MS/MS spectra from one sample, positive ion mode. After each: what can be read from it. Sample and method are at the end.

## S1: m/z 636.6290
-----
(107.086 12) = C8H11+
(125.126 12)
(201.190 11)
(250.254 38) = C17H32N+
(252.270 11) = C17H34N+
(262.253 15) = C18H32N+
(263.258 11)
(264.271 100)
(265.274 23)
(267.111 11)
(282.280 18) = C18H36NO+
(296.187 11)
(314.203 13)
(364.266 16)
(633.629 17)
(634.431 11)
(634.472 13)
(634.589 11)
-----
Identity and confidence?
Fragments are those of a ceramide. Mass fits Cer 41:1;O2, C41H81NO3, as [M+H]+. tR 10.7 min.

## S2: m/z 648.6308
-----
(93.068 10)
(234.149 10)
(250.256 17)
(252.267 14) = C17H34N+
(262.255 47) = C18H32N+
(263.262 18)
(264.270 100) = C18H34N+
(265.272 31)
(268.298 14) = C18H38N+
(280.269 25)
(282.281 13) = C18H36NO+
(370.367 12) = C23H48NO2+
(413.326 10)
(586.465 12)
(609.303 10)
(630.619 14) = C42H80NO2+ loss of H2O
(646.474 15)
(646.621 14)
-----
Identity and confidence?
Lipid: Cer 42:2;O2 (C42H81NO3, [M+H]+). tR 10.5 min.

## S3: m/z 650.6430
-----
(85.069 7)
(99.947 8)
(123.104 10)
(205.191 7)
(212.215 7)
(243.834 7)
(252.269 14) = C17H34N+
(264.208 9)
(264.270 100) = C18H34N+
(265.273 17)
(282.277 22) = C18H36NO+
(283.279 11)
(301.287 7) = C22H37+
(346.204 8)
(353.268 7)
(368.386 8) = C24H50NO+
(383.143 7)
(632.632 12) = C42H82NO2+ loss of H2O
-----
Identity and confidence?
Cer 18:1;O2/24:0, C42H83NO3, [M+H]+; ceramide by its class-specific fragments. Double-bond positions are not determined. tR 12.7 min.

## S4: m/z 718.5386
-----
(81.069 17) = C6H9+
(95.090 18)
(125.002 10)
(184.074 100)
(282.281 19) = C18H36NO+
(286.182 15) = C18H24NO2+
(313.270 15)
(329.230 11) = C18H33O5+
(361.280 13)
(363.293 10)
(405.347 14) = C23H50O3P+
(575.501 28) = C37H67O4+ loss of C2H10NO4P
(576.503 17)
(577.517 69) = C37H69O4+ loss of C2H8NO4P
(578.522 43)
(579.527 12)
(600.357 14)
(660.357 12)
-----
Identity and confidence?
Composition C39H77NO8P+; not identified further. tR 8.0 min.

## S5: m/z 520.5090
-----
(80.949 4)
(82.065 3)
(95.085 4)
(109.103 6)
(121.103 7)
(135.976 3)
(152.141 3)
(224.242 4)
(252.270 17) = C17H34N+
(253.275 4)
(256.264 5) = C16H34NO+
(256.297 5)
(264.270 100) = C18H34N+
(265.272 36)
(266.280 5)
(280.265 3)
(282.281 20) = C18H36NO+
(283.283 15)
-----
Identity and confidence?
[M+H-H2O]+ of Cer 18:1;O2/16:0, C34H67NO3 (rule-based lipid annotation). Double-bond positions are not determined. tR 12.6 min.

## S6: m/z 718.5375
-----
(109.103 15)
(139.112 17) = C9H15O+
(158.133 16)
(184.076 70) = C12H10NO+
(190.089 16)
(221.232 15)
(262.084 14) = C10H17NO5P+
(265.260 28)
(267.271 16)
(284.058 14)
(324.204 14)
(337.115 16)
(406.255 14)
(407.345 15)
(577.522 100) = C37H69O4+ loss of C2H8NO4P
(578.522 29)
(612.331 14)
(699.517 15)
-----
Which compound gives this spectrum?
Composition C39H77NO8P+; not identified further. Class: Glycerophospholipids. tR 7.4 min.

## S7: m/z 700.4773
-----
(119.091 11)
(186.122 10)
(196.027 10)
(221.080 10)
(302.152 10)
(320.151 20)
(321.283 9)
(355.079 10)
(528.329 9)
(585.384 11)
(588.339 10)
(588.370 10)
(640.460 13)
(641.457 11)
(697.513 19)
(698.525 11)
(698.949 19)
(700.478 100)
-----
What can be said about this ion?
Not annotated. tR 10.4 min.

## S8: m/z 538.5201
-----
(136.120 6)
(156.900 6)
(252.271 16) = C17H34N+
(253.273 7)
(256.263 11) = C16H34NO+
(264.269 100) = C18H34N+
(265.271 25)
(281.294 6)
(282.281 50) = C18H36NO+
(283.286 12)
(299.310 9)
(299.375 5)
(310.283 6)
(311.297 6) = C20H39O2+
(335.165 5)
(336.359 7)
(379.797 5)
(481.009 5)
-----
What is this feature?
Lipid: Cer 18:1;O2/16:0 (C34H67NO3, [M+H]+). Double-bond positions are not determined. tR 12.5 min.

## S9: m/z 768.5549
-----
(120.966 14)
(121.106 14)
(123.041 15)
(145.105 15)
(164.008 24)
(184.074 33)
(192.004 21) = C5H7NO5P+
(195.005 22) = C5H8O6P+
(203.172 14)
(339.206 14) = C19H32O3P+
(341.305 40) = C21H41O3+
(353.201 14)
(627.532 100) = C41H71O4+ loss of C2H8NO4P
(628.536 29)
(629.546 20)
(645.453 16) = C35H66O8P+ loss of C8H13N
(743.474 15)
(766.541 20)
-----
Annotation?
Composition C43H79NO8P+; not identified further. tR 8.6 min.

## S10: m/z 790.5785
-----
(164.012 12)
(184.074 30) = C5H15NO4P+
(185.080 10)
(207.072 11)
(207.104 11)
(208.255 14)
(254.975 11)
(279.088 23)
(291.096 11)
(353.168 12)
(560.504 18) = C36H66NO3+
(650.533 19)
(678.448 12) = C38H65NO7P+ loss of C8H16
(760.736 11)
(786.583 34)
(787.592 11)
(788.515 13)
(790.581 100) = C46H81NO7P+ (precursor)
-----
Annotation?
[M+H]+ of PC O-38:7, C46H80NO7P (rule-based lipid annotation). tR 12.6 min.

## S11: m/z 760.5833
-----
(166.067 13) = C12H8N+
(167.057 16)
(184.074 100) = C5H15NO4P+
(222.098 15)
(234.224 12)
(305.136 15)
(309.275 14)
(323.145 15)
(369.157 20)
(387.169 13)
(470.287 15) = C21H45NO8P+
(584.492 15)
(599.499 14)
(605.574 14)
(620.427 17) = C32H63NO8P+ loss of C10H20
(623.382 15)
(661.611 20)
(757.536 13)
-----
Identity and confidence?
Lipid: PC 34:1 (C42H82NO8P, [M+H]+). Sum composition; the individual chains are not resolved. tR 11.6 min.

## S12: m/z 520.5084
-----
(106.968 15)
(109.115 16)
(140.972 11)
(166.964 15)
(176.065 11)
(206.891 16)
(252.271 21)
(264.270 100) = C18H34N+
(266.287 14)
(281.150 13)
(282.286 13)
(283.286 24)
(298.344 10)
(321.300 16)
(389.218 16)
(479.323 10)
(517.361 28)
(518.339 19)
-----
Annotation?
Head-group and chain ions give ceramide: Cer 18:1;O2/16:0, C34H67NO3, [M+H-H2O]+. Double-bond positions are not determined. tR 12.5 min.

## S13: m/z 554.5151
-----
(97.073 6)
(140.845 5)
(149.131 4) = C11H17+
(156.108 5)
(238.270 4)
(244.040 5)
(252.269 18) = C17H34N+
(253.271 9)
(263.866 4)
(264.271 100) = C18H34N+
(265.275 21)
(272.261 8)
(280.268 4)
(282.280 16) = C18H36NO+
(283.280 6)
(284.273 5)
(313.341 5)
(495.381 5)
-----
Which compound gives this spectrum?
C34H68NO4+; most likely C34H67NO4 as [M+H]+. No structure assigned. tR 11.8 min.

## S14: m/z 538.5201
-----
(87.051 9)
(107.093 9)
(175.014 10)
(199.095 10)
(252.267 16) = C17H34N+
(256.263 23) = C16H34NO+
(256.312 9)
(264.268 100) = C18H34N+
(265.273 22)
(282.281 54) = C18H36NO+
(283.236 10)
(283.289 25)
(311.301 14)
(426.810 8)
(494.433 9)
(495.454 8)
(499.284 8)
(520.510 9) = C34H66NO2+ loss of H2O
-----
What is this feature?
Lipid: Cer 18:1;O2/16:0 (C34H67NO3, [M+H]+). tR 12.5 min.

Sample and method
Organism listed for the study: Homo sapiens
MS platform: maXis
Preparation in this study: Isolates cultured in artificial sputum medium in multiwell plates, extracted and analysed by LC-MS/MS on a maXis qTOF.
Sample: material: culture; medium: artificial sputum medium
Data set: CF Strains ASM Media
MassIVE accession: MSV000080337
